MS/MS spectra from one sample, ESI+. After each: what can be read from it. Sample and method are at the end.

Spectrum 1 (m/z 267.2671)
above 60% of base peak: 81.070 [C6H9+] / 95.085 [C7H11+] / 141.127 [C9H17O+] | 25-60%: 83.085 [C6H11+] / 97.101 [C7H13+] / 109.101 [C8H13+] / 123.116 [C9H15+] / 267.268 [C18H35O+ (precursor)] | 5-25%: 85.065 [C5H9O+] / 87.080 [C5H11O+] / 111.117 [C8H15+] / 125.132 [C9H17+] / 137.132 [C10H17+] / 151.148 [C11H19+] / 169.158 [C11H21O+] / 249.257 [C18H33+] | below 5%: 85.101 / 98.984 / 165.164 [C12H21+] / 179.179 / 231.212 / 249.220
Annotation: The ion is C18H35O+. Estimated probability 1.00. Eluted at 363 s.

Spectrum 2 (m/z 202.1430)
above 60% of base peak: 142.122 [C8H16NO+] | 25-60%: 167.106 [C10H15O2+] | 5-25%: 86.060 / 107.085 / 125.096 [C8H13O+] / 149.096 [C10H13O+] / 160.133 / 184.133 / 185.117 | below 5%: 81.070 [C6H9+] / 93.070 [C7H9+] / 121.101 [C9H13+] / 130.122 / 139.111 [C9H15O+] / 174.091
Annotation: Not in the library, but it fragments like Imagabalin (CCCC(C)CC(N)CC(=O)O) offset by +27.9949 = +CO. Formula C10H19NO3, [M+H]+. The formula is firmer than the structure. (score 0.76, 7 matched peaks). Eluted at 140 s.

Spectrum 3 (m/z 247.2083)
above 60% of base peak: 247.208 [C14H31OS+ (precursor)] | 25-60%: 79.021 [C2H7OS+] | 5-25%: 85.101 [C6H13+] | below 5%: 124.087
Annotation: The ion is C14H31OS+. Estimated probability 0.96. Eluted at 330 s.

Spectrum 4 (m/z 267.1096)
above 60% of base peak: 107.049 [C7H7O+] / 165.102 [C9H13N2O+] / 207.112 [C11H15N2O2+] | 25-60%: 84.044 [C4H6NO+] / 108.052 | 5-25%: 86.096 [C5H12N+] / 120.080 [C8H10N+] / 123.054 [C6H7N2O+] / 171.019 / 206.144
Annotation: The ion is C14H16N2NaO2+. Likely class: Carboxylic acids and derivatives. Another ion of the same compound would help confirm this. Estimated probability 0.98. Eluted at 132 s.

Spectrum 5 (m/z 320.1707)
above 60% of base peak: 261.123 [C14H17N2O3+] / 320.171 [C15H22N5O3+ (precursor)] | 5-25%: 98.060 [C5H8NO+] / 233.128 [C13H17N2O2+] / 260.138 [C14H18N3O2+] / 303.144 [C15H19N4O3+] | below 5%: 112.087 / 136.075 [C8H10NO+] / 155.081 / 171.112 / 187.144 / 188.106 / 216.101 [C13H14NO2+] / 232.144
Annotation: C15H22N5O3+; most likely C15H21N5O3 as [M+H]+. No structure assigned. Estimated probability 0.96. Eluted at 27 s.
Chance of each structure for C15H21N5O3 [M+H]+: N=C(N)NCCCC1NC(=O)C(Cc2ccc(O)cc2)NC1=O (50%); other (50%)

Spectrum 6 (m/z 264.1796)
above 60% of base peak: 113.059 [C6H9O2+] | 5-25%: 121.028 [C7H5O2+] / 123.116 [C9H15+] / 202.107 [C9H16NO4+] | below 5%: 81.070 / 102.091 / 219.122 [C10H19O5+] / 246.112 / 246.158
Annotation: Tentative composition C12H26NO5+. Estimated probability 0.57. Eluted at 138 s.
Chance of each structure for C12H22O5 [M+NH4]+: 2-[2-(2-ethoxyethoxy)ethoxy]ethyl 2-methylprop-2-enoate, C=C(C)C(=O)OCCOCCOCCOCC (11%); other (89%)

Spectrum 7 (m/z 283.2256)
above 60% of base peak: 81.070 [C6H9+] / 95.085 [C7H11+] / 109.101 [C8H13+] / 265.216 [C17H29O2+] | 25-60%: 83.086 [C6H11+] / 93.070 [C7H9+] / 107.085 [C8H11+] / 121.101 [C9H13+] / 123.117 [C9H15+] / 135.117 [C10H15+] / 141.127 / 149.132 [C11H17+] / 229.195 [C17H25+] / 251.200 | 5-25%: 97.065 [C6H9O+] / 97.101 [C7H13+] / 111.080 [C7H11O+] / 133.101 [C10H13+] / 147.116 [C11H15+] / 159.117 / 223.205 / 247.205 [C17H27O+]
Annotation: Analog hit: FA 18:2;O | [M+H]+ | delta -14.0157 | -CH2. Formula C17H30O3, [M+H]+. Treat the relationship as a lead only. Eluted at 302 s.

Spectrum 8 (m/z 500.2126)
above 60% of base peak: 500.212 [C24H30N5O7+ (precursor)] | 25-60%: 125.071 [C6H9N2O+] / 128.081 [C5H10N3O+] / 136.075 [C8H10NO+] / 156.076 [C6H10N3O2+] / 231.112 [C13H15N2O2+] / 259.107 [C14H15N2O3+] | 5-25%: 86.060 [C4H8NO+] / 86.096 [C5H12N+] / 110.071 [C5H8N3+] / 165.054 [C9H9O3+] / 174.087 [C6H12N3O3+] / 182.081 [C9H12NO3+] / 203.117 [C12H15N2O+] / 273.134 / 277.117 [C14H17N2O4+] / 337.150 [C15H21N4O5+] / 440.181 [C23H26N3O6+] | below 5%: 107.049 [C7H7O+] / 114.055 [C5H8NO2+] / 232.097 [C13H14NO3+] / 274.117
Annotation: C24H30N5O7+; most likely C24H29N5O7 as [M+H]+. No structure assigned. Estimated probability 0.92. Eluted at 114 s.
Chance of each structure for C24H29N5O7 [M+H]+: NC(N)=NCCCC(=O)C(=O)NC(Cc1ccc(O)cc1)C(=O)NC(Cc1ccc(O)cc1)C(=O)O (in silico) (15%); other (85%)

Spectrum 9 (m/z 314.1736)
above 60% of base peak: 131.049 [C9H7O+] / 161.059 [C10H9O2+] / 314.174 [C19H24NO3+ (precursor)] | 25-60%: 86.096 [C5H12N+] / 112.075 [C6H10NO+] | 5-25%: 84.081 [C5H10N+] / 103.054 [C8H7+] / 135.044 [C8H7O2+] / 138.091 [C8H12NO+] / 187.075 [C12H11O2+] / 201.091 [C13H13O2+] / 229.087 | below 5%: 153.114 / 171.082 / 173.059 / 192.138 [C12H18NO+] / 228.073 / 278.219 / 279.230
Annotation: The ion is C19H24NO3+. Estimated probability 1.00. Eluted at 279 s.

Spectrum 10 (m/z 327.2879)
above 60% of base peak: 81.070 [C6H9+] / 83.085 [C6H11+] / 95.085 [C7H11+] / 97.101 [C7H13+] / 109.101 [C8H13+] / 123.116 [C9H15+] / 141.127 [C9H17O+] / 299.257 | 25-60%: 107.085 [C8H11+] / 111.117 [C8H15+] / 121.101 [C9H13+] / 245.226 [C18H29+] / 263.236 [C18H31O+] | 5-25%: 79.054 [C6H7+] / 119.085 [C9H11+] / 133.101 [C10H13+] / 135.117 [C10H15+] / 137.132 [C10H17+] / 149.132 [C11H17+] / 151.112 [C10H15O+] / 253.252 / 281.246 [C18H33O2+]
Annotation: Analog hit: FA 18:2 ethyl ester | [M+H]+ | delta +18.0106 | +H2O. Ion formula C20H39O3+. Most simply water added: a hydrated form, or a less dehydrated ion of the same compound, position undetermined. The link is tentative. Eluted at 410 s.

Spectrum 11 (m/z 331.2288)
above 60% of base peak: 81.070 [C6H9+] / 87.026 [C4H7S+] / 95.085 [C7H11+] / 295.208 [C18H31OS+] / 313.218 [C18H33O2S+] | 25-60%: 83.085 [C6H11+] / 93.070 [C7H9+] / 97.101 [C7H13+] / 109.101 [C8H13+] / 121.101 [C9H13+] / 157.104 [C9H17S+] | 5-25%: 79.054 [C6H7+] / 97.010 [C5H5S+] / 101.042 [C5H9S+] / 107.085 [C8H11+] / 119.085 [C9H11+] / 135.117 [C10H15+] / 151.057 [C9H11S+] / 171.119 [C10H19S+] / 183.119 [C11H19S+] / 197.135 [C12H21S+] / 277.198 [C18H29S+]
Annotation: Best formula C18H34O3S as [M+H]+; not identified further. Eluted at 306 s.

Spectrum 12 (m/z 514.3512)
above 60% of base peak: 149.059 [C9H9O2+] / 205.122 [C13H17O2+] | 25-60%: 107.049 [C7H7O+] / 219.174 [C15H23O+] | 5-25%: 163.111 [C11H15O+] / 261.184 [C17H25O2+] / 329.138 [C19H21O5+] | below 5%: 181.086 / 297.111 / 347.148 / 353.173 / 385.200 / 441.262
Annotation: The ion is C31H48NO5+. Estimated probability 0.95. Eluted at 405 s.

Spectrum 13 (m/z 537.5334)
above 60% of base peak: 282.278 [C18H36NO+] | 25-60%: 281.294 [C18H37N2+] | 5-25%: 299.304 [C18H39N2O+] / 537.534 [C34H69N2O2+ (precursor)]
Annotation: The ion is C34H69N2O2+. Estimated probability 1.00. Eluted at 555 s.

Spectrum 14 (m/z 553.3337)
above 60% of base peak: 244.129 [C10H18N3O4+] | 25-60%: 553.338 [C26H45N6O7+ (precursor)] | 5-25%: 86.060 [C4H8NO+] / 86.096 [C5H12N+] / 115.086 [C5H11N2O+] / 127.086 [C6H11N2O+] / 130.050 [C5H8NO3+] / 147.076 [C5H11N2O3+] / 155.081 [C7H11N2O2+] / 169.133 [C9H17N2O+] / 183.149 [C10H19N2O+] / 197.128 [C10H17N2O2+] / 211.144 [C11H19N2O2+] / 227.102 [C10H15N2O4+] | below 5%: 84.081 / 98.060 / 101.071 / 120.081 [C8H10N+] / 143.081 / 171.076 [C7H11N2O3+] / 226.119 / 310.210
Annotation: C26H45N6O7+; most likely C26H44N6O7 as [M+H]+. No structure assigned. Estimated probability 0.91. Eluted at 113 s.
Chance of each structure for C26H44N6O7 [M+H]+: CC(C)CC(N)C(=O)N1CCCC1C(=O)NC(C(=O)N1CCCC1C(=O)NC(CCC(N)=O)C(=O)O)C(C)C (54%); other (46%)

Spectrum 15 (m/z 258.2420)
above 60% of base peak: 76.076 [C3H10NO+] | 5-25%: 95.085 [C7H11+] / 109.101 [C8H13+] / 240.231 [C15H30NO+] / 241.216 [C15H29O2+] / 258.242 [C15H32NO2+ (precursor)] | below 5%: 81.070 [C6H9+] / 85.101 [C6H13+] / 123.117 [C9H15+]
Annotation: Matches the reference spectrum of Lauric isopropanolamide. Formula C15H31NO2, ion [M+H]+, structure CCCCCCCCCCCC(=O)NCC(C)O. Branching and double-bond position are not determined by this spectrum. Belongs to Lipids and lipid-like molecules / Fatty Acyls. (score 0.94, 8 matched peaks). Eluted at 287 s.

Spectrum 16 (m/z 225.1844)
above 60% of base peak: 133.101 / 173.132 [C13H17+] / 209.153 [C13H21O2+] | 25-60%: 81.070 [C6H9+] / 95.085 [C7H11+] / 107.085 [C8H11+] / 149.132 [C11H17+] / 163.148 [C12H19+] / 191.142 [C13H19O+] | 5-25%: 90.976 / 91.054 [C7H7+] / 93.070 [C7H9+] / 97.064 [C6H9O+] / 105.070 [C8H9+] / 109.101 [C8H13+] / 111.080 [C7H11O+] / 121.101 [C9H13+] / 125.096 [C8H13O+] / 131.085 / 135.116 [C10H15+] / 145.100 [C11H13+] / 151.111 [C10H15O+]
Annotation: The ion is C14H25O2+. Estimated probability 0.97. Eluted at 223 s.

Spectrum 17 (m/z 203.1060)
above 60% of base peak: 161.096 [C11H13O+] / 203.106 [C13H15O2+ (precursor)] | 5-25%: 105.070 [C8H9+] / 133.101 [C10H13+] / 147.116 [C11H15+] / 175.111 [C12H15O+] | below 5%: 95.085 [C7H11+] / 109.101 / 119.085 / 121.101 / 143.085 / 147.080 / 161.133 / 171.080
Annotation: The ion is C13H15O2+. Estimated probability 1.00. Eluted at 313 s.

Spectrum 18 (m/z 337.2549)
above 60% of base peak: 337.255 [C21H37OS+ (precursor)] | 5-25%: 81.070 [C6H9+] / 95.085 [C7H11+] / 107.085 [C8H11+] / 109.101 [C8H13+] / 121.101 [C9H13+] / 123.116 [C9H15+] / 135.117 [C10H15+] / 149.132 [C11H17+] / 163.148 [C12H19+] / 287.272 [C21H35+] | below 5%: 83.085 [C6H11+] / 93.070 [C7H9+] / 97.101 [C7H13+] / 119.085 [C9H11+] / 133.101 [C10H13+] / 137.132 [C10H17+] / 161.132 [C12H17+] / 177.163 [C13H21+] / 191.179 [C14H23+] / 203.179 [C15H23+] / 273.257 [C20H33+]
Annotation: Formula only (level 4): ion C21H37OS+; adduct uncertain. Eluted at 375 s.

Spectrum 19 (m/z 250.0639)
above 60% of base peak: 156.011 [C6H6NO2S+ from *S(=O)(=O)c1ccc(N)cc1] / 250.064 [C11H12N3O2S+ (precursor)] | 25-60%: 108.044 [C6H6NO+] / 184.086 [C11H10N3+] | 5-25%: 95.060 [C5H7N2+ from *Nc1ccccn1] / 157.006 [C5H5N2O2S+ from *S(=O)(=O)Nc1ccccn1] | below 5%: 92.049 [C6H6N+ from *c1ccc(N)cc1] / 94.052 / 110.060 / 200.145
Annotation: Neutral formula C11H11N3O2S ([M+H]+); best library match Sulfapyridine, SMILES c1cccc(NS(=O)(=O)c2ccc(N)cc2)n1. Compound class: Benzenoids / Benzene and substituted derivatives. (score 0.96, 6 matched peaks). Eluted at 91 s.

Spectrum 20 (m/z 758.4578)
above 60% of base peak: 86.096 [C5H12N+] / 120.080 [C8H10N+] / 272.139 [C15H18N3O2+] | 25-60%: 199.180 [C11H23N2O+] / 233.164 [C14H21N2O+] / 244.144 [C14H18N3O+] / 261.159 [C15H21N2O2+] / 385.223 [C21H29N4O3+] | 5-25%: 154.159 [C10H20N+] / 188.143 [C13H18N+] / 227.175 [C12H23N2O2+] / 301.226 [C19H29N2O+] / 312.205 [C19H26N3O+] / 340.201 [C20H26N3O2+] / 374.243 [C21H32N3O3+] / 419.207 [C24H27N4O3+] / 487.268 [C29H35N4O3+] / 498.307 [C27H40N5O4+] / 504.293 / 532.291 [C30H38N5O4+] / 600.354 [C35H46N5O4+] / 645.375 [C36H49N6O5+]
Annotation: C42H60N7O6+; most likely C42H59N7O6 as [M+H]+. No structure assigned. Estimated probability 0.99. Eluted at 309 s.

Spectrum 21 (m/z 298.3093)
above 60% of base peak: 298.309 [C19H40NO+ (precursor)] | 5-25%: 228.232 [C14H30NO+] | below 5%: 81.070 [C6H9+] / 83.085 [C6H11+] / 85.101 [C6H13+] / 88.076 [C4H10NO+] / 95.085 [C7H11+] / 97.101 [C7H13+] / 102.091 [C5H12NO+] / 103.075 / 109.101 [C8H13+] / 123.117 [C9H15+] / 135.117 [C10H15+] / 137.133 [C10H17+] / 158.155 / 172.169 [C10H22NO+] / 257.247
Annotation: The ion is C19H40NO+. Estimated probability 1.00. Eluted at 401 s.

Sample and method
Source: Homo sapiens
Mass spectrometer: Q Exactive
Method: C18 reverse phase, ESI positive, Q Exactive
Extract: methanol-water (1:1)
Material: tooth powder
Clinical group: no disease reported
Project: phase2 1000 teeth
Keywords: Teeth, Stains
